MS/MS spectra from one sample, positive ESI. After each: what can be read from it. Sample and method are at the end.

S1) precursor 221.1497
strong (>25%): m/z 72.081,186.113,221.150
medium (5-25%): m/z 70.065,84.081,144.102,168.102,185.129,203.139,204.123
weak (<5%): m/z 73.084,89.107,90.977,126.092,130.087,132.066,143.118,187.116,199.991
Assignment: Likely formula C9H20N2O4 ([M+H]+, ion C9H21N2O4+). Class: Organooxygen compounds. Retention time: 13 s.
Possible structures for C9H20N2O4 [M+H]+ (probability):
NCCCCNCC(=O)C(O)C(O)CO (in silico) 18%
2-(4-aminobutylamino)oxane-3,4,5-triol, NCCCCNC1OCC(O)C(O)C1O 7%
something else 75%
Annotated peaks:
70.065: C4H8N+
72.081: C4H10N+
84.081: C5H10N+
144.102: C7H14NO2+
168.102: C9H14NO2+
185.129: C9H17N2O2+
186.113: C9H16NO3+
203.139: C9H19N2O3+
204.123: C9H18NO4+
221.150: precursor

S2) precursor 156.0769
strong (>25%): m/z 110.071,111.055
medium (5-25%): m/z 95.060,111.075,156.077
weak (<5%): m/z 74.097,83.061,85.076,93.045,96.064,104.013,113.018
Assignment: C6H9N3O2, [M+H]+: histidine or an isomer (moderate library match). c1nc[nH]c1CC(N)C(=O)O. Class: Organic acids and derivatives > Carboxylic acids and derivatives. Retention time: 14 s.
Annotated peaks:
83.061: C4H7N2+
93.045: C5H5N2+
95.060: C5H7N2+
110.071: C5H8N3+
156.077: precursor

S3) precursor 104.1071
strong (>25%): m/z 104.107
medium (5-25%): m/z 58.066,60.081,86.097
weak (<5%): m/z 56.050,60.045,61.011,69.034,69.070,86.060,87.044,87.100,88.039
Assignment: Ion formula C5H14NO+; adduct and structure open. Retention time: 15 s.
Annotated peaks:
58.066: C3H8N+
60.045: C2H6NO+
60.081: C3H10N+
69.070: C5H9+
86.097: C5H12N+
104.107: precursor

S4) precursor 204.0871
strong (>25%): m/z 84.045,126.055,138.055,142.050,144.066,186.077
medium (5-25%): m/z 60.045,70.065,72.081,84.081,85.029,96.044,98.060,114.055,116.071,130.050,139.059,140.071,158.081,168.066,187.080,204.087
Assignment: Likely formula C8H13NO5 ([M+H]+, ion C8H14NO5+). Class: Carboxylic acids and derivatives. Retention time: 16 s.
Annotated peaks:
60.045: C2H6NO+
70.065: C4H8N+
72.081: C4H10N+
84.045: C4H6NO+
84.081: C5H10N+
85.029: C4H5O2+
96.044: C5H6NO+
98.060: C5H8NO+
114.055: C5H8NO2+
116.071: C5H10NO2+
126.055: C6H8NO2+
130.050: C5H8NO3+
138.055: C7H8NO2+
140.071: C7H10NO2+
142.050: C6H8NO3+
144.066: C6H10NO3+
158.081: C7H12NO3+
168.066: C8H10NO3+
186.077: C8H12NO4+
204.087: precursor

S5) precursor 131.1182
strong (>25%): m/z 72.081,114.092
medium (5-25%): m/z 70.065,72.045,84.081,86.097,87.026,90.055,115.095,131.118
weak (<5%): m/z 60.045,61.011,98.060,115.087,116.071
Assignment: Level 2: N-acetylputrescine | C6H14N2O | [M+H]+ | CC(=O)NCCCCN Stereochemistry is not determined. Class: Organic acids and derivatives / Carboximidic acids and derivatives. Retention time: 16 s.
Annotated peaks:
60.045: C2H6NO+
72.045: C3H6NO+
72.081: C4H10N+ (piece *CCCCN)
84.081: C5H10N+
86.097: C5H12N+
114.092: C6H12NO+
115.087: C5H11N2O+
131.118: precursor

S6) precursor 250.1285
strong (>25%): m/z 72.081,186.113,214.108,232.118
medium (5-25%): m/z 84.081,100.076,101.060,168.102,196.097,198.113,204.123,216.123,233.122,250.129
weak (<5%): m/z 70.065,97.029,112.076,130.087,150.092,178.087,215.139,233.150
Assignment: Likely formula C10H19NO6 ([M+H]+, ion C10H20NO6+). Retention time: 17 s.
Possible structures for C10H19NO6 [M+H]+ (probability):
CC(C)C(NCC1(O)OCC(O)C1O)C(=O)O (in silico) 12%
CC(C)C(NCC(=O)C(O)C(O)CO)C(=O)O 8%
something else 80%
Annotated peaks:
72.081: C4H10N+
84.081: C5H10N+
97.029: C5H5O2+
100.076: C5H10NO+
101.060: C5H9O2+
130.087: C6H12NO2+
150.092: C9H12NO+
168.102: C9H14NO2+
178.087: C10H12NO2+
186.113: C9H16NO3+
196.097: C10H14NO3+
204.123: C9H18NO4+
214.108: C10H16NO4+
232.118: C10H18NO5+
250.129: precursor

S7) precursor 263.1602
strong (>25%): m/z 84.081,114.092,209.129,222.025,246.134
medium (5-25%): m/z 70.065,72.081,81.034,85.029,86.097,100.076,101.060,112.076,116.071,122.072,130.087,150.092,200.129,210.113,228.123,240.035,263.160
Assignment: Likely formula C11H22N2O5 ([M+H]+, ion C11H23N2O5+). Retention time: 18 s.
Annotated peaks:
70.065: C4H8N+
72.081: C4H10N+
81.034: C5H5O+
84.081: C5H10N+
85.029: C4H5O2+
86.097: C5H12N+
100.076: C5H10NO+
101.060: C5H9O2+
112.076: C6H10NO+
114.092: C6H12NO+
116.071: C5H10NO2+
130.087: C6H12NO2+
150.092: C9H12NO+
200.129: C10H18NO3+
209.129: C11H17N2O2+
210.113: C11H16NO3+
228.123: C11H18NO4+
246.134: C11H20NO5+
263.160: precursor

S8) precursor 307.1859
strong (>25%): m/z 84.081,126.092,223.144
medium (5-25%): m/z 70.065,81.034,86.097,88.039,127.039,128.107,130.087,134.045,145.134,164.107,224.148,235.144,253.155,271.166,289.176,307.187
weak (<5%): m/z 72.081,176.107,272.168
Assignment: Likely formula C13H26N2O6 ([M+H]+, ion C13H27N2O6+). Class: Organooxygen compounds. Retention time: 18 s.
Possible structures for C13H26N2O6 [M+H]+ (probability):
CC(=O)NCCCCCNCC(=O)C(O)C(O)C(O)CO (in silico) 22%
something else 78%
Annotated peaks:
70.065: C4H8N+
72.081: C4H10N+
81.034: C5H5O+
84.081: C5H10N+
86.097: C5H12N+
88.039: C3H6NO2+
126.092: C7H12NO+
127.039: C6H7O3+
128.107: C7H14NO+
130.087: C6H12NO2+
134.045: C4H8NO4+
145.134: C7H17N2O+
164.107: C10H14NO+
223.144: C12H19N2O2+
235.144: C13H19N2O2+
253.155: C13H21N2O3+
271.166: C13H23N2O4+
289.176: C13H25N2O5+
307.187: precursor

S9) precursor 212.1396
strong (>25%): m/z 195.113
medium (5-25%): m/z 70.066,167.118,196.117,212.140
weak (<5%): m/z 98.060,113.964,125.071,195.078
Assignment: Ion formula C10H18N3O2+; adduct and structure open. Class: Carboxylic acids and derivatives. Retention time: 19 s.
Annotated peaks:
70.066: C4H8N+
167.118: C9H15N2O+
195.113: C10H15N2O2+
212.140: precursor

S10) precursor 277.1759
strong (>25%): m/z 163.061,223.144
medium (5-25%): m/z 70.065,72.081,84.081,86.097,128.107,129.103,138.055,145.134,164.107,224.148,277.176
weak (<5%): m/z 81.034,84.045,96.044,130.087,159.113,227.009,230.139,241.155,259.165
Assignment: Likely formula C12H24N2O5 ([M+H]+, ion C12H25N2O5+). Class: Organooxygen compounds. Retention time: 19 s.
Possible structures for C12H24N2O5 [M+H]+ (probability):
CC(=O)NCCCCCNCC(=O)C(O)C(O)CO (in silico) 15%
CC(=O)NCCCCCNCC1(O)OCC(O)C1O (in silico) 5%
something else 80%
Annotated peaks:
70.065: C4H8N+
72.081: C4H10N+
81.034: C5H5O+
84.081: C5H10N+
86.097: C5H12N+
128.107: C7H14NO+
129.103: C6H13N2O+
138.055: C7H8NO2+
145.134: C7H17N2O+
164.107: C10H14NO+
223.144: C12H19N2O2+
230.139: C11H20NO4+
277.176: precursor

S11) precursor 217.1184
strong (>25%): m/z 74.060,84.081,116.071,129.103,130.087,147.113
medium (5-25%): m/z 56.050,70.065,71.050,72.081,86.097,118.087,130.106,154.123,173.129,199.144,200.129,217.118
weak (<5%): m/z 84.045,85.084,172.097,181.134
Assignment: Likely formula C9H16N2O4 ([M+H]+, ion C9H17N2O4+). Class: Carboxylic acids and derivatives. Retention time: 20 s.
Annotated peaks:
56.050: C3H6N+
70.065: C4H8N+
71.050: C4H7O+
72.081: C4H10N+
74.060: C3H8NO+
84.045: C4H6NO+
84.081: C5H10N+
86.097: C5H12N+
116.071: C5H10NO2+
118.087: C5H12NO2+
129.103: C6H13N2O+
130.087: C6H12NO2+
147.113: C6H15N2O2+
172.097: C8H14NO3+
173.129: C8H17N2O2+
217.118: precursor

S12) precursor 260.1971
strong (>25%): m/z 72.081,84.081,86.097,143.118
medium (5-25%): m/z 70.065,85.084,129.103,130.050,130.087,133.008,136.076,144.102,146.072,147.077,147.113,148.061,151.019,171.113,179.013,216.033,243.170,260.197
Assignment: Likely formula C12H25N3O3 ([M+H]+, ion C12H26N3O3+). Class: Carboxylic acids and derivatives. Retention time: 20 s.
Possible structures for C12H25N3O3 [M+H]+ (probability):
isoleucyl-lysine, CCC(C)C(N)C(=O)NC(CCCCN)C(=O)O 17%
leucyllysine, CC(C)CC(N)C(=O)NC(CCCCN)C(=O)O 10%
H-Lys-Leu-OH, CC(C)CC(NC(=O)C(N)CCCCN)C(=O)O 4%
Lysyl-Isoleucine, CCC(C)C(NC(=O)C(N)CCCCN)C(=O)O 4%
something else 65%
Annotated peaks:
70.065: C4H8N+
72.081: C4H10N+
84.081: C5H10N+
86.097: C5H12N+
129.103: C6H13N2O+
130.050: C5H8NO3+
130.087: C6H12NO2+
136.076: C8H10NO+
143.118: C7H15N2O+
144.102: C7H14NO2+
147.077: C5H11N2O3+
147.113: C6H15N2O2+
171.113: C8H15N2O2+
243.170: C12H23N2O3+
260.197: precursor

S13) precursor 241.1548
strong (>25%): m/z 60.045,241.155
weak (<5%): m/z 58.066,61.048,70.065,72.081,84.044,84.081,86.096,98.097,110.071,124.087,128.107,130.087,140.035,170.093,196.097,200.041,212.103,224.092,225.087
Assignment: Ion formula C12H21N2O3+; adduct and structure open. Retention time: 21 s.
Annotated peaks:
58.066: C3H8N+
60.045: C2H6NO+
70.065: C4H8N+
84.081: C5H10N+
98.097: C6H12N+
128.107: C7H14NO+
196.097: C10H14NO3+
241.155: precursor

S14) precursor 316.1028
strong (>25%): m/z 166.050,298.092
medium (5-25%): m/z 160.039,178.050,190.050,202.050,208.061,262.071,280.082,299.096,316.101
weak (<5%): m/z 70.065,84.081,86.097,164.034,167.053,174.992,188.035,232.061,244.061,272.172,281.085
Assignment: Level 3: related to the [M+H]+ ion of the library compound, O=C(O)c1ccc(O)c(NCC(O)C(O)C(O)CO)c1, with +CO (+27.9949 Da). That gives C13H17NO8 ([M+H]+). The scaffold is a hypothesis. Retention time: 21 s.
Annotated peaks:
164.034: C8H6NO3+
166.050: C8H8NO3+
178.050: C9H8NO3+
190.050: C10H8NO3+
202.050: C11H8NO3+
208.061: C10H10NO4+
232.061: C12H10NO4+
244.061: C13H10NO4+
262.071: C13H12NO5+
280.082: C13H14NO6+
298.092: C13H16NO7+
316.101: precursor

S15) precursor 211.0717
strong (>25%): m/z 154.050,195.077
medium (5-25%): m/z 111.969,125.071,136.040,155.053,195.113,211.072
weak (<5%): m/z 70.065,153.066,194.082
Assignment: Likely formula C9H10N2O4 ([M+H]+, ion C9H11N2O4+). Retention time: 22 s.
Possible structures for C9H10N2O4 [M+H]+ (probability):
3-[(2-aminoacetyl)amino]-4-hydroxybenzoic acid, NCC(=O)Nc1cc(C(=O)O)ccc1O 8%
5-[(2-aminoacetyl)amino]-2-hydroxybenzoic acid, NCC(=O)Nc1ccc(O)c(C(=O)O)c1 3%
something else 89%
Annotated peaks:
125.071: C6H9N2O+
136.040: C7H6NO2+
154.050: C7H8NO3+
211.072: precursor

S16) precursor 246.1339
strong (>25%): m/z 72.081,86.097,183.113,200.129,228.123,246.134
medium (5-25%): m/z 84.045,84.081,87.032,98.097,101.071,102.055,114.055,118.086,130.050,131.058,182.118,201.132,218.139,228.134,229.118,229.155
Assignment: Ion formula C11H20NO5+; adduct and structure open. Class: Carboxylic acids and derivatives. Retention time: 22 s.
Annotated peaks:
72.081: C4H10N+
84.045: C4H6NO+
84.081: C5H10N+
86.097: C5H12N+
98.097: C6H12N+
102.055: C4H8NO2+
114.055: C5H8NO2+
118.086: C5H12NO2+
130.050: C5H8NO3+
182.118: C10H16NO2+
200.129: C10H18NO3+
218.139: C10H20NO4+
228.123: C11H18NO4+
246.134: precursor

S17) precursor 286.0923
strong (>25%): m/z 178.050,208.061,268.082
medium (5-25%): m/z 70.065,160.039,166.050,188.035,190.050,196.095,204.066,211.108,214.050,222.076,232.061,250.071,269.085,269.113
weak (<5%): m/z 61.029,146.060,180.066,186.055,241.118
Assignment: Likely formula C12H15NO7 ([M+H]+, ion C12H16NO7+). Retention time: 23 s.
Annotated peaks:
61.029: C2H5O2+
70.065: C4H8N+
146.060: C9H8NO+
160.039: C9H6NO2+
166.050: C8H8NO3+
178.050: C9H8NO3+
180.066: C9H10NO3+
186.055: C11H8NO2+
188.035: C10H6NO3+
190.050: C10H8NO3+
204.066: C11H10NO3+
208.061: C10H10NO4+
214.050: C12H8NO3+
222.076: C11H12NO4+
232.061: C12H10NO4+
250.071: C12H12NO5+
268.082: C12H14NO6+

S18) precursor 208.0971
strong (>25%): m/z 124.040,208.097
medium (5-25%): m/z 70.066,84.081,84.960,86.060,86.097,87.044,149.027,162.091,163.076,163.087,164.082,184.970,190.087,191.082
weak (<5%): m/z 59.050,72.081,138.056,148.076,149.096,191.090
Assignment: Likely formula C11H13NO3 ([M+H]+, ion C11H14NO3+). Retention time: 23 s.
Possible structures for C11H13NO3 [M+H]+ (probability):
thurfyl nicotinate, O=C(OCC1CCCO1)c1cccnc1 41%
something else 59%
Annotated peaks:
59.050: C3H7O+
70.066: C4H8N+
72.081: C4H10N+
84.081: C5H10N+
86.060: C4H8NO+
87.044: C4H7O2+
124.040: C6H6NO2+
138.056: C7H8NO2+
148.076: C9H10NO+
149.096: C10H13O+
162.091: C10H12NO+
163.076: C10H11O2+
190.087: C11H12NO2+
208.097: precursor

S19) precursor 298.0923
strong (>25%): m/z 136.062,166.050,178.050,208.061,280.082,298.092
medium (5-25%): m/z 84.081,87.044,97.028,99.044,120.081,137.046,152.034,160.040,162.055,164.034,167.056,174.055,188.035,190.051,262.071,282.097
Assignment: Ion formula C13H16NO7+; adduct and structure open. Retention time: 24 s.
Annotated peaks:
84.081: C5H10N+
87.044: C4H7O2+
97.028: C5H5O2+
99.044: C5H7O2+
120.081: C8H10N+
152.034: C7H6NO3+
160.040: C9H6NO2+
162.055: C9H8NO2+
164.034: C8H6NO3+
166.050: C8H8NO3+
174.055: C10H8NO2+
178.050: C9H8NO3+
188.035: C10H6NO3+
190.051: C10H8NO3+
208.061: C10H10NO4+
262.071: C13H12NO5+
280.082: C13H14NO6+
298.092: precursor

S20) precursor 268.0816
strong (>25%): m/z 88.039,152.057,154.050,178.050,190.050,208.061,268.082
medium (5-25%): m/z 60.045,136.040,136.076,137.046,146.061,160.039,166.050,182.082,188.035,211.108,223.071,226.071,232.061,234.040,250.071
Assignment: Best ion formula, uncertain: C12H14NO6+. Retention time: 24 s.
Annotated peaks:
60.045: C2H6NO+
88.039: C3H6NO2+
136.040: C7H6NO2+
136.076: C8H10NO+
146.061: C9H8NO+
154.050: C7H8NO3+
160.039: C9H6NO2+
166.050: C8H8NO3+
178.050: C9H8NO3+
182.082: C9H12NO3+
188.035: C10H6NO3+
190.050: C10H8NO3+
208.061: C10H10NO4+
226.071: C10H12NO5+
232.061: C12H10NO4+
234.040: C11H8NO5+
250.071: C12H12NO5+
268.082: precursor

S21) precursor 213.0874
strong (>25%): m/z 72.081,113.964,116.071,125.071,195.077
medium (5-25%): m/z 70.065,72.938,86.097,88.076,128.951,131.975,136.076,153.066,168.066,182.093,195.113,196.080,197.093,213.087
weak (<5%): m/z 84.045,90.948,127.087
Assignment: Likely formula C9H12N2O4 ([M+H]+, ion C9H13N2O4+). Retention time: 26 s.
Possible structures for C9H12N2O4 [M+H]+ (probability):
O=C(O)CC1NC(=O)C2CCCN2C1=O 18%
something else 82%
Annotated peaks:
70.065: C4H8N+
72.081: C4H10N+
84.045: C4H6NO+
88.076: C4H10NO+
116.071: C5H10NO2+
125.071: C6H9N2O+
127.087: C6H11N2O+
136.076: C8H10NO+
153.066: C7H9N2O2+
168.066: C8H10NO3+
195.077: C9H11N2O3+
213.087: precursor

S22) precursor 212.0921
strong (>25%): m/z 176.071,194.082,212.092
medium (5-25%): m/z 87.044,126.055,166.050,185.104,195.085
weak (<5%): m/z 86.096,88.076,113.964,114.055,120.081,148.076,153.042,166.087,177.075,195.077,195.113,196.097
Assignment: Ion formula C10H14NO4+; adduct and structure open. Class: Benzene and substituted derivatives. Retention time: 30 s.
Annotated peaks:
87.044: C4H7O2+
88.076: C4H10NO+
126.055: C6H8NO2+
148.076: C9H10NO+
166.050: C8H8NO3+
176.071: C10H10NO2+
194.082: C10H12NO3+
212.092: precursor

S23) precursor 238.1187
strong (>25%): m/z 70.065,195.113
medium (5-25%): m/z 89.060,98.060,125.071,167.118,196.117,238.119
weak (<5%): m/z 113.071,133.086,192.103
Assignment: Ion formula C11H16N3O3+; adduct and structure open. Retention time: 32 s.
Annotated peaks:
70.065: C4H8N+
98.060: C5H8NO+
125.071: C6H9N2O+
167.118: C9H15N2O+
195.113: C10H15N2O2+
238.119: precursor

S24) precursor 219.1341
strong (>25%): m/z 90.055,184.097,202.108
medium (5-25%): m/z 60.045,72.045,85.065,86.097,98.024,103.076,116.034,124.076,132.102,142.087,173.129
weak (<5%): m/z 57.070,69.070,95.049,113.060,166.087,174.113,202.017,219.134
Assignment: Likely formula C9H18N2O4 ([M+H]+, ion C9H19N2O4+). Class: Carboxylic acids and derivatives. Retention time: 33 s.
Possible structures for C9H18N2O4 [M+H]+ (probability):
Pantothenamide, CC(C)(CO)C(O)C(=O)NCCC(N)=O 47%
CC(C)(CN)C(O)C(=O)NCCC(=O)O 4%
something else 49%
Annotated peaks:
60.045: C2H6NO+
72.045: C3H6NO+
85.065: C5H9O+
86.097: C5H12N+
90.055: C3H8NO2+
95.049: C6H7O+
98.024: C4H4NO2+
103.076: C5H11O2+
116.034: C4H6NO3+
124.076: C7H10NO+
132.102: C6H14NO2+
142.087: C7H12NO2+
173.129: C8H17N2O2+
184.097: C9H14NO3+
202.108: C9H16NO4+
219.134: precursor

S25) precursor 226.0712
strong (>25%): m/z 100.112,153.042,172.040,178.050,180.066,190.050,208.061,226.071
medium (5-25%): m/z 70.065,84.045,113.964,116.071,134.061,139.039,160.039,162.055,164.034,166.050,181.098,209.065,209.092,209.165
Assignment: Likely formula C10H11NO5 ([M+H]+, ion C10H12NO5+). Retention time: 36 s.
Possible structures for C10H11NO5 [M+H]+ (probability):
CC(Nc1cc(C(=O)O)ccc1O)C(=O)O 10%
CC(Nc1c(O)cccc1C(=O)O)C(=O)O 7%
something else 83%
Annotated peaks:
70.065: C4H8N+
84.045: C4H6NO+
134.061: C8H8NO+
139.039: C7H7O3+
153.042: C7H7NO3+•
160.039: C9H6NO2+
162.055: C9H8NO2+
164.034: C8H6NO3+
166.050: C8H8NO3+
172.040: C10H6NO2+
178.050: C9H8NO3+
180.066: C9H10NO3+
190.050: C10H8NO3+
208.061: C10H10NO4+
226.071: precursor

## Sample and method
Organism: Homo sapiens
MS platform: Q Exactive
Preparation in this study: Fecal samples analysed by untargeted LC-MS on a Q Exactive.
Clinical group: inflammatory bowel disease
Material: feces
Title: IBD Stool Samples Metabolomics
MassIVE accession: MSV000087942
